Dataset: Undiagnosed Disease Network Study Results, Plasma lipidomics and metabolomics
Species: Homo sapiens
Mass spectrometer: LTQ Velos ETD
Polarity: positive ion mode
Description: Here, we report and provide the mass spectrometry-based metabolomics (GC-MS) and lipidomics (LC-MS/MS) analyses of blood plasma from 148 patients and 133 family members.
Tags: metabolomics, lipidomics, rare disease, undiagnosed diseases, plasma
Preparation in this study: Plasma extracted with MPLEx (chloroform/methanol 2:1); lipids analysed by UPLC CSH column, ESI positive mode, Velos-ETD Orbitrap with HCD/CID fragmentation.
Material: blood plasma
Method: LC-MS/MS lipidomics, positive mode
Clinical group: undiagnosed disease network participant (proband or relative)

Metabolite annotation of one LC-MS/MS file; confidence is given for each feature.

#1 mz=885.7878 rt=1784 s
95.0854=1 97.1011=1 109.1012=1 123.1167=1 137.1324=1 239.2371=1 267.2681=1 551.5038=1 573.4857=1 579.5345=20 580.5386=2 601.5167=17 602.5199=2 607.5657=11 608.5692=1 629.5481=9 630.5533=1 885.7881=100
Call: C55H106NaO6+; most likely C55H106O6 as [M+Na]+. No structure assigned.
Assigned peaks: 885.7881 C55H106NaO6+ precursor; 629.5481 C39H74NaO4+; 601.5167 C37H70NaO4+; 267.2681 C18H35O+; 239.2371 C16H31O+; 109.1012 C8H13+; 95.0854 C7H11+

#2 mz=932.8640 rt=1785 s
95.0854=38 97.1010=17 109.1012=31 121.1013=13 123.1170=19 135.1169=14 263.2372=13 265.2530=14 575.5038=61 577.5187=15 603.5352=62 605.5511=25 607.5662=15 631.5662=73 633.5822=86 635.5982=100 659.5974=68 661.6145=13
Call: [M+NH4]+ of TG 56:2, C59H110O6 (rule-based lipid annotation).
Assigned peaks: 661.6145 C43H81O4+; 659.5974 C43H79O4+; 635.5982 C41H79O4+; 633.5822 C41H77O4+; 631.5662 C41H75O4+; 607.5662 C39H75O4+; 605.5511 C39H73O4+; 603.5352 C39H71O4+; 577.5187 C37H69O4+; 575.5038 C37H67O4+; 265.2530 C18H33O+; 263.2372 C18H31O+; 135.1169 C10H15+; 123.1170 C9H15+; 121.1013 C9H13+; 109.1012 C8H13+; 97.1010 C7H13+; 95.0854 C7H11+

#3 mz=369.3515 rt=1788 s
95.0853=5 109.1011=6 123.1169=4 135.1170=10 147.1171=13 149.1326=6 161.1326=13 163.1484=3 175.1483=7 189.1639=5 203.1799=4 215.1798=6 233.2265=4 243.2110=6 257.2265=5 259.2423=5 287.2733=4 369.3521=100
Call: Ion formula C27H45+; adduct and structure open.
Assigned peaks: 369.3521 C27H45+ precursor; 287.2733 C21H35+; 259.2423 C19H31+; 257.2265 C19H29+; 243.2110 C18H27+; 233.2265 C17H29+; 215.1798 C16H23+; 203.1799 C15H23+; 189.1639 C14H21+; 175.1483 C13H19+; 163.1484 C12H19+; 161.1326 C12H17+; 149.1326 C11H17+; 147.1171 C11H15+; 135.1170 C10H15+; 123.1169 C9H15+; 109.1011 C8H13+; 95.0853 C7H11+

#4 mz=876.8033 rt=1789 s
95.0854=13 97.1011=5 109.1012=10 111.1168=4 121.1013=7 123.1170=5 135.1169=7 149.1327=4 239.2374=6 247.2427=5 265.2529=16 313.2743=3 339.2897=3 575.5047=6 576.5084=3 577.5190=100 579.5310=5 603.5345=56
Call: Level 3: TG 52:2 | C55H102O6 | [M+NH4]+. Only the total of carbons and double bonds is known.
Assigned peaks: 603.5345 C39H71O4+; 577.5190 C37H69O4+; 575.5047 C37H67O4+; 265.2529 C18H33O+; 247.2427 C18H31+; 239.2374 C16H31O+; 149.1327 C11H17+; 135.1169 C10H15+; 123.1170 C9H15+; 121.1013 C9H13+; 109.1012 C8H13+; 97.1011 C7H13+; 95.0854 C7H11+

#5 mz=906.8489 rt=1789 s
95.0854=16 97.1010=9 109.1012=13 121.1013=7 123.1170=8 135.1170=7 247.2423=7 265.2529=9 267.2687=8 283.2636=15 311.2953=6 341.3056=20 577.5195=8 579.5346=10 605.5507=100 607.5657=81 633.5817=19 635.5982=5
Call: Level 3: TG 54:1 | C57H108O6 | [M+NH4]+. Only the total of carbons and double bonds is known.
Assigned peaks: 635.5982 C41H79O4+; 633.5817 C41H77O4+; 607.5657 C39H75O4+; 605.5507 C39H73O4+; 579.5346 C37H71O4+; 577.5195 C37H69O4+; 341.3056 C21H41O3+; 311.2953 C20H39O2+; 283.2636 C18H35O2+; 267.2687 C18H35O+; 265.2529 C18H33O+; 247.2423 C18H31+; 135.1170 C10H15+; 123.1170 C9H15+; 121.1013 C9H13+; 109.1012 C8H13+; 97.1010 C7H13+; 95.0854 C7H11+

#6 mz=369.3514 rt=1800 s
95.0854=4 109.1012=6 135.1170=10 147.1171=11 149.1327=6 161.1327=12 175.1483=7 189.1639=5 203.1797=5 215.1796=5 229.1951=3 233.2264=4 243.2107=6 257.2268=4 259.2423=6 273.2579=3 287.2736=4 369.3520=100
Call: Ion formula C27H45+; adduct and structure open.
Assigned peaks: 369.3520 C27H45+ precursor; 287.2736 C21H35+; 273.2579 C20H33+; 259.2423 C19H31+; 257.2268 C19H29+; 243.2107 C18H27+; 233.2264 C17H29+; 229.1951 C17H25+; 215.1796 C16H23+; 203.1797 C15H23+; 189.1639 C14H21+; 175.1483 C13H19+; 161.1327 C12H17+; 149.1327 C11H17+; 147.1171 C11H15+; 135.1170 C10H15+; 109.1012 C8H13+; 95.0854 C7H11+

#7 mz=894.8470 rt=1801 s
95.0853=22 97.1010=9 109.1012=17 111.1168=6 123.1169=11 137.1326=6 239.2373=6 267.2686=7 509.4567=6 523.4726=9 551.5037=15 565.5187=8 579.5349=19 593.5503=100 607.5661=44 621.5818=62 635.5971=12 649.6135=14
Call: Lipid: TG 53:0 (C56H108O6, [M+NH4]+). Only the total of carbons and double bonds is known.
Assigned peaks: 649.6135 C42H81O4+; 635.5971 C41H79O4+; 621.5818 C40H77O4+; 607.5661 C39H75O4+; 593.5503 C38H73O4+; 579.5349 C37H71O4+; 565.5187 C36H69O4+; 551.5037 C35H67O4+; 523.4726 C33H63O4+; 509.4567 C32H61O4+; 267.2686 C18H35O+; 239.2373 C16H31O+; 137.1326 C10H17+; 123.1169 C9H15+; 111.1168 C8H15+; 109.1012 C8H13+; 97.1010 C7H13+; 95.0853 C7H11+

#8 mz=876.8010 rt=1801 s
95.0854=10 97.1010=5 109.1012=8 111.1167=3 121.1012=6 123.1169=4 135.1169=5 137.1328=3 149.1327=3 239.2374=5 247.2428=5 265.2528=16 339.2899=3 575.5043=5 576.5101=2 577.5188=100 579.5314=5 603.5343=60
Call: [M+NH4]+ of TG 52:2, C55H102O6 (rule-based lipid annotation).
Assigned peaks: 603.5343 C39H71O4+; 577.5188 C37H69O4+; 575.5043 C37H67O4+; 265.2528 C18H33O+; 247.2428 C18H31+; 239.2374 C16H31O+; 135.1169 C10H15+; 123.1169 C9H15+; 121.1012 C9H13+; 109.1012 C8H13+; 97.1010 C7H13+; 95.0854 C7H11+

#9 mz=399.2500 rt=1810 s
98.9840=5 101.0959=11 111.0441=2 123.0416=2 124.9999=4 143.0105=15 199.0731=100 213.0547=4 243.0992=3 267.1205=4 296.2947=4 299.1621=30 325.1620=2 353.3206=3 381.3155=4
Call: [M+H]+ of C18H39O7P. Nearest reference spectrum Tri(butoxyethyl)phosphate, CCCCOCCOP(=O)(OCCOCCCC)OCCOCCCC; the fit is partial, so an isomer is as likely.
Assigned peaks: 299.1621 C12H28O6P+; 243.0992 C8H20O6P+; 199.0731 C6H16O5P+; 143.0105 C2H8O5P+; 124.9999 C2H6O4P+; 101.0959 C6H13O+; 98.9840 H4O4P+

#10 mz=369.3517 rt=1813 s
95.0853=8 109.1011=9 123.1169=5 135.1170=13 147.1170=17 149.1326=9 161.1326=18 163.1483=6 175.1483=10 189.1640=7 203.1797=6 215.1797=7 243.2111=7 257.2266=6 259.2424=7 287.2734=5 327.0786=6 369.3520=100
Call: Ion formula C27H45+; adduct and structure open. Likely class: Steroids and steroid derivatives.
Assigned peaks: 369.3520 C27H45+ precursor; 287.2734 C21H35+; 259.2424 C19H31+; 257.2266 C19H29+; 243.2111 C18H27+; 215.1797 C16H23+; 203.1797 C15H23+; 189.1640 C14H21+; 175.1483 C13H19+; 163.1483 C12H19+; 161.1326 C12H17+; 149.1326 C11H17+; 147.1170 C11H15+; 135.1170 C10H15+; 123.1169 C9H15+; 109.1011 C8H13+; 95.0853 C7H11+

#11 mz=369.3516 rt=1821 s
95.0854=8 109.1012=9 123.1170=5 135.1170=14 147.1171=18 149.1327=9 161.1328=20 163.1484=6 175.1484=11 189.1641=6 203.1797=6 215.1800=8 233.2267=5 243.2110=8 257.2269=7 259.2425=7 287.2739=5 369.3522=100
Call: Ion formula C27H45+; adduct and structure open.
Assigned peaks: 369.3522 C27H45+ precursor; 287.2739 C21H35+; 259.2425 C19H31+; 257.2269 C19H29+; 243.2110 C18H27+; 233.2267 C17H29+; 215.1800 C16H23+; 203.1797 C15H23+; 189.1641 C14H21+; 175.1484 C13H19+; 163.1484 C12H19+; 161.1328 C12H17+; 149.1327 C11H17+; 147.1171 C11H15+; 135.1170 C10H15+; 123.1170 C9H15+; 109.1012 C8H13+; 95.0854 C7H11+

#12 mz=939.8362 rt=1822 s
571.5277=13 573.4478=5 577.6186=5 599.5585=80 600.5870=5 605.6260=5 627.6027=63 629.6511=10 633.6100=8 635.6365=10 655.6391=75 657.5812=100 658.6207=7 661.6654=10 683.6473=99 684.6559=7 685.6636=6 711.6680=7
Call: Tentative composition C59H112NaO6+.
Assigned peaks: 711.6680 C48H87O3+; 635.6365 C42H83O3+; 627.6027 C41H80NaO2+; 605.6260 C41H81O2+; 599.5585 C37H75O5+; 573.4478 C34H62NaO5+; 571.5277 C35H71O5+

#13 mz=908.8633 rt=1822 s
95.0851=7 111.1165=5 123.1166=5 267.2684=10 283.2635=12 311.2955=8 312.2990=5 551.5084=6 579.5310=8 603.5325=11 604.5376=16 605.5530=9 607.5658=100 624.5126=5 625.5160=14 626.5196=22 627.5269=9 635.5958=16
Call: Level 3: TG 54:0 | C57H110O6 | [M+NH4]+. Only the total of carbons and double bonds is known.
Assigned peaks: 635.5958 C41H79O4+; 607.5658 C39H75O4+; 311.2955 C20H39O2+; 283.2635 C18H35O2+; 267.2684 C18H35O+; 123.1166 C9H15+; 111.1165 C8H15+; 95.0851 C7H11+

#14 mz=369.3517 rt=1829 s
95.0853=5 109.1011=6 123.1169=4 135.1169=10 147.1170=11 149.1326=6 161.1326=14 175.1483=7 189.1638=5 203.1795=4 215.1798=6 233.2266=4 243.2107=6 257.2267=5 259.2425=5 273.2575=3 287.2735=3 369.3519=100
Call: Ion formula C27H45+; adduct and structure open.
Assigned peaks: 369.3519 C27H45+ precursor; 287.2735 C21H35+; 273.2575 C20H33+; 259.2425 C19H31+; 257.2267 C19H29+; 243.2107 C18H27+; 233.2266 C17H29+; 215.1798 C16H23+; 203.1795 C15H23+; 189.1638 C14H21+; 175.1483 C13H19+; 161.1326 C12H17+; 149.1326 C11H17+; 147.1170 C11H15+; 135.1169 C10H15+; 123.1169 C9H15+; 109.1011 C8H13+; 95.0853 C7H11+

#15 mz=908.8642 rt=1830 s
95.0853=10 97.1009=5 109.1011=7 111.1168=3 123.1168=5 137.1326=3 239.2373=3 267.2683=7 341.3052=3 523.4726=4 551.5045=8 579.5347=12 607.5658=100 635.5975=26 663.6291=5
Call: Level 3: TG 54:0 | C57H110O6 | [M+NH4]+.
Assigned peaks: 663.6291 C43H83O4+; 635.5975 C41H79O4+; 607.5658 C39H75O4+; 579.5347 C37H71O4+; 551.5045 C35H67O4+; 267.2683 C18H35O+; 123.1168 C9H15+; 109.1011 C8H13+; 97.1009 C7H13+; 95.0853 C7H11+

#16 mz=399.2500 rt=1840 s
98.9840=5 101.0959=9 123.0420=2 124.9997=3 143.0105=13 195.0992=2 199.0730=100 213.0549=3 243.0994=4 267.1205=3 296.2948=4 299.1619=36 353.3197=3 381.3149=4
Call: [M+H]+ of C18H39O7P. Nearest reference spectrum Tri(butoxyethyl)phosphate, CCCCOCCOP(=O)(OCCOCCCC)OCCOCCCC; the fit is partial, so an isomer is as likely.
Assigned peaks: 299.1619 C12H28O6P+; 243.0994 C8H20O6P+; 199.0730 C6H16O5P+; 143.0105 C2H8O5P+; 124.9997 C2H6O4P+; 101.0959 C6H13O+; 98.9840 H4O4P+

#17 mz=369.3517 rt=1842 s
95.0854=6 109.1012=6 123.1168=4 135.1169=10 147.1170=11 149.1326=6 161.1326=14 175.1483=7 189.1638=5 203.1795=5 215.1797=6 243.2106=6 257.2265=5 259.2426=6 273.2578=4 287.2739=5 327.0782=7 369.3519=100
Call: Ion formula C27H45+; adduct and structure open.
Assigned peaks: 369.3519 C27H45+ precursor; 287.2739 C21H35+; 273.2578 C20H33+; 259.2426 C19H31+; 257.2265 C19H29+; 243.2106 C18H27+; 215.1797 C16H23+; 203.1795 C15H23+; 189.1638 C14H21+; 175.1483 C13H19+; 161.1326 C12H17+; 149.1326 C11H17+; 147.1170 C11H15+; 135.1169 C10H15+; 123.1168 C9H15+; 109.1012 C8H13+; 95.0854 C7H11+

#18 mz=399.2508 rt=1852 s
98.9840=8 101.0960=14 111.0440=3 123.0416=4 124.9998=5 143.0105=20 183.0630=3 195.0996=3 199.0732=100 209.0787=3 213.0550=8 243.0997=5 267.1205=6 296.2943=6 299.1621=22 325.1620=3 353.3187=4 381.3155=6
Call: Formula C18H39O7P, ion [M+H]+. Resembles Tri(butoxyethyl)phosphate (CCCCOCCOP(=O)(OCCOCCCC)OCCOCCCC) but not peak for peak; possibly an isomer.
Assigned peaks: 299.1621 C12H28O6P+; 243.0997 C8H20O6P+; 199.0732 C6H16O5P+; 143.0105 C2H8O5P+; 124.9998 C2H6O4P+; 101.0960 C6H13O+; 98.9840 H4O4P+

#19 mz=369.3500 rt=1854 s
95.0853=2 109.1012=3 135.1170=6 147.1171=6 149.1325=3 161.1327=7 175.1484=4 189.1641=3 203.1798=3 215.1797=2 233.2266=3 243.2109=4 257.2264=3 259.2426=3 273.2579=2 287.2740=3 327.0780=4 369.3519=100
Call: Ion formula C27H45+; adduct and structure open.
Assigned peaks: 369.3519 C27H45+ precursor; 287.2740 C21H35+; 273.2579 C20H33+; 259.2426 C19H31+; 257.2264 C19H29+; 243.2109 C18H27+; 233.2266 C17H29+; 215.1797 C16H23+; 203.1798 C15H23+; 189.1641 C14H21+; 175.1484 C13H19+; 161.1327 C12H17+; 149.1325 C11H17+; 147.1171 C11H15+; 135.1170 C10H15+; 109.1012 C8H13+; 95.0853 C7H11+

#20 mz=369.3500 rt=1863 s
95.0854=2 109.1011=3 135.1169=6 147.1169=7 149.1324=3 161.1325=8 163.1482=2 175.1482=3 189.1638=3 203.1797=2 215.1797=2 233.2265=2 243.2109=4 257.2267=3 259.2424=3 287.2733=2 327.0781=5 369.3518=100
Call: Ion formula C27H45+; adduct and structure open. Likely class: Steroids and steroid derivatives.
Assigned peaks: 369.3518 C27H45+ precursor; 287.2733 C21H35+; 259.2424 C19H31+; 257.2267 C19H29+; 243.2109 C18H27+; 233.2265 C17H29+; 215.1797 C16H23+; 203.1797 C15H23+; 189.1638 C14H21+; 175.1482 C13H19+; 163.1482 C12H19+; 161.1325 C12H17+; 149.1324 C11H17+; 147.1169 C11H15+; 135.1169 C10H15+; 109.1011 C8H13+; 95.0854 C7H11+

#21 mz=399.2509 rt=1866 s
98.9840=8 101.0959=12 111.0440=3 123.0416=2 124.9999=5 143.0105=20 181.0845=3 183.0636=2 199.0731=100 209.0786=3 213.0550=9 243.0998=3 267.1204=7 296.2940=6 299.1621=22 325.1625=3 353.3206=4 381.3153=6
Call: Tentative: Tri(butoxyethyl)phosphate (C18H39O7P, [M+H]+), CCCCOCCOP(=O)(OCCOCCCC)OCCOCCCC, or a close isomer.
Assigned peaks: 299.1621 C12H28O6P+; 243.0998 C8H20O6P+; 199.0731 C6H16O5P+; 143.0105 C2H8O5P+; 124.9999 C2H6O4P+; 101.0959 C6H13O+; 98.9840 H4O4P+

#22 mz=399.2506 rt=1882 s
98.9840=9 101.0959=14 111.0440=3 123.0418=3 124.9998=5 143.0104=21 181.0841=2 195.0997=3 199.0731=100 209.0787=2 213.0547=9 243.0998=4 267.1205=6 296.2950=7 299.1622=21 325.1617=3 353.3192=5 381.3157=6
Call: [M+H]+ of C18H39O7P. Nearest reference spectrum Tri(butoxyethyl)phosphate, CCCCOCCOP(=O)(OCCOCCCC)OCCOCCCC; the fit is partial, so an isomer is as likely.
Assigned peaks: 299.1622 C12H28O6P+; 243.0998 C8H20O6P+; 199.0731 C6H16O5P+; 143.0104 C2H8O5P+; 124.9998 C2H6O4P+; 101.0959 C6H13O+; 98.9840 H4O4P+

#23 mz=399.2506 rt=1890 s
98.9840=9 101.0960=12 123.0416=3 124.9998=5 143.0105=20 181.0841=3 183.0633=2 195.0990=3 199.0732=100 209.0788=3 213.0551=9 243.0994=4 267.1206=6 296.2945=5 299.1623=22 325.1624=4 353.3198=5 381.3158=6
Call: [M+H]+ of C18H39O7P. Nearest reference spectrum Tri(butoxyethyl)phosphate, C(CC)COCCOP(=O)(OCCOCCCC)OCCOCCCC; the fit is partial, so an isomer is as likely.
Assigned peaks: 299.1623 C12H28O6P+; 243.0994 C8H20O6P+; 199.0732 C6H16O5P+; 143.0105 C2H8O5P+; 124.9998 C2H6O4P+; 101.0960 C6H13O+; 98.9840 H4O4P+

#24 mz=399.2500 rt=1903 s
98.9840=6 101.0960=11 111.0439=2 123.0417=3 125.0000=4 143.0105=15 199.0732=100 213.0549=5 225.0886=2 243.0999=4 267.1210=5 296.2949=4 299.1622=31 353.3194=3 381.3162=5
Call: Tentative: Tri(butoxyethyl)phosphate (C18H39O7P, [M+H]+), CCCCOCCOP(=O)(OCCOCCCC)OCCOCCCC, or a close isomer.
Assigned peaks: 299.1622 C12H28O6P+; 243.0999 C8H20O6P+; 225.0886 C8H18O5P+; 199.0732 C6H16O5P+; 143.0105 C2H8O5P+; 125.0000 C2H6O4P+; 101.0960 C6H13O+; 98.9840 H4O4P+

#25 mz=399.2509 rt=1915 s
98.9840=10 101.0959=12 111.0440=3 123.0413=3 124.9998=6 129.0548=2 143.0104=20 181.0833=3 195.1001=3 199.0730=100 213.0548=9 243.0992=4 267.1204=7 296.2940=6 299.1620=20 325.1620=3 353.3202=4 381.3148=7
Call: Formula C18H39O7P, ion [M+H]+. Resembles Tri(butoxyethyl)phosphate (CCCCOCCOP(=O)(OCCOCCCC)OCCOCCCC) but not peak for peak; possibly an isomer.
Assigned peaks: 299.1620 C12H28O6P+; 243.0992 C8H20O6P+; 199.0730 C6H16O5P+; 143.0104 C2H8O5P+; 124.9998 C2H6O4P+

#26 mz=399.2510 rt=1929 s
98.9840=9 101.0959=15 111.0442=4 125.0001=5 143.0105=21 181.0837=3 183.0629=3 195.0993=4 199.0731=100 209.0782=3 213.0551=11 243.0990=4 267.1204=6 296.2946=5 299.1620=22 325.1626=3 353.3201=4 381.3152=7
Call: C18H39O7P, [M+H]+: Tri(butoxyethyl)phosphate or an isomer (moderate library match). CCCCOCCOP(=O)(OCCOCCCC)OCCOCCCC.
Assigned peaks: 299.1620 C12H28O6P+; 243.0990 C8H20O6P+; 199.0731 C6H16O5P+; 143.0105 C2H8O5P+; 125.0001 C2H6O4P+; 101.0959 C6H13O+; 98.9840 H4O4P+

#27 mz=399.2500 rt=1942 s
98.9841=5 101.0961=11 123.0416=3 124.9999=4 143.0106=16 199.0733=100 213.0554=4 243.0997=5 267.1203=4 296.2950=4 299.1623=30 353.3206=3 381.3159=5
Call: [M+H]+ of C18H39O7P. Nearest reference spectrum Tri(butoxyethyl)phosphate, CCCCOCCOP(=O)(OCCOCCCC)OCCOCCCC; the fit is partial, so an isomer is as likely.
Assigned peaks: 299.1623 C12H28O6P+; 243.0997 C8H20O6P+; 199.0733 C6H16O5P+; 143.0106 C2H8O5P+; 124.9999 C2H6O4P+; 101.0961 C6H13O+; 98.9841 H4O4P+

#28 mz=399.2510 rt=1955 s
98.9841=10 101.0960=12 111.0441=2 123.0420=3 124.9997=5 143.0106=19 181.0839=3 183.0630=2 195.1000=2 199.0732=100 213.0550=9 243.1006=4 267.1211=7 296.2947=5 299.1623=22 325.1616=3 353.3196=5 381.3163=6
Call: Formula C18H39O7P, ion [M+H]+. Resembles Tri(butoxyethyl)phosphate (CCCCOCCOP(=O)(OCCOCCCC)OCCOCCCC) but not peak for peak; possibly an isomer.
Assigned peaks: 299.1623 C12H28O6P+; 199.0732 C6H16O5P+; 143.0106 C2H8O5P+; 124.9997 C2H6O4P+; 101.0960 C6H13O+; 98.9841 H4O4P+

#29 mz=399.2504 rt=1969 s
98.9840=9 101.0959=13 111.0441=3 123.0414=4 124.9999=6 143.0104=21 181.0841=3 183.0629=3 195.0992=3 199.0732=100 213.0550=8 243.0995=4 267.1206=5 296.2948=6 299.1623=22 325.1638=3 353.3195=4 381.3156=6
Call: Formula C18H39O7P, ion [M+H]+. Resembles Tri(butoxyethyl)phosphate (CCCCOCCOP(=O)(OCCOCCCC)OCCOCCCC) but not peak for peak; possibly an isomer.
Assigned peaks: 299.1623 C12H28O6P+; 243.0995 C8H20O6P+; 199.0732 C6H16O5P+; 143.0104 C2H8O5P+; 124.9999 C2H6O4P+; 101.0959 C6H13O+; 98.9840 H4O4P+
